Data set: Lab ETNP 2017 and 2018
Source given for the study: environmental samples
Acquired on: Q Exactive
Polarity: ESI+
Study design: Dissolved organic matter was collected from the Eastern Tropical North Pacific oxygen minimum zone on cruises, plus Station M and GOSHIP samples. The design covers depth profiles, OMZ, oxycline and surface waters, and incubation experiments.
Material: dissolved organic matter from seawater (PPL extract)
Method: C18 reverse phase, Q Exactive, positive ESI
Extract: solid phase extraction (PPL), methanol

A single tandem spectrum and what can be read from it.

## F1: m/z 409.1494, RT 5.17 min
409.1492 <1.00>[C20H25O9+ precursor]  391.1396 <0.99>[C20H23O8+ (H2O lost)]  345.1335 <0.83>[C19H21O6+ (CH2O2 + H2O lost)]  345.1704 <0.72>  327.1228 <0.69>[C19H19O5+ (CH6O4 lost)]  299.1280 <0.68>[C18H19O4+]  327.1601 <0.65>  373.1275 <0.63>[C20H21O7+ (2 H2O lost)]  363.1445 <0.61>[C19H23O7+ (CH2O2 lost)]  373.1670 <0.59>  391.1788 <0.59>  285.1126 <0.49>[C17H17O4+]  255.1383 <0.47>[C17H19O2+]  257.1168 <0.46>[C16H17O3+]  271.1334 <0.44>[C17H19O3+]  241.1226 <0.43>[C16H17O2+]  211.1118 <0.43>[C15H15O+]  317.1388 <0.42>[C18H21O5+ (C2H4O4 lost)]  215.1070 <0.41>[C14H15O2+]  199.1120 <0.40>[C14H15O+]  229.1225 <0.40>[C15H17O2+]  225.1274 <0.40>[C16H17O+]  243.1015 <0.39>[C15H15O3+]  331.1176 <0.39>[C18H19O6+ (C2H6O3 lost)]  173.0960 <0.39>[C12H13O+]  299.1646 <0.38>  313.1110 <0.38>  303.1230 <0.37>[C17H19O5+]  313.1440 <0.37>[C19H21O4+ (CH4O5 lost)]  185.1327 <0.37>[C14H17+]  281.1171 <0.36>[C18H17O3+]  213.1277 <0.36>[C15H17O+]  285.1489 <0.34>[C18H21O3+]  301.1434 <0.34>[C18H21O4+]  161.0961 <0.33>[C11H13O+]  239.1084 <0.33>
Assignment: Likely formula C20H24O9 ([M+H]+, ion C20H25O9+). (p = 0.93).
Ranked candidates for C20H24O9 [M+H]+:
  Eurycomanone, C=C1C(O)C2(O)OCC34C(CC5C(C)=CC(=O)C(O)C5(C)C23)OC(=O)C(O)C14O 0.09
  CC1C(=O)OC2C(O)C34C5CC(C(C)(C)C)C36CC(=O)OC6OC4(C(=O)O5)C12O 0.06
  something else 0.85
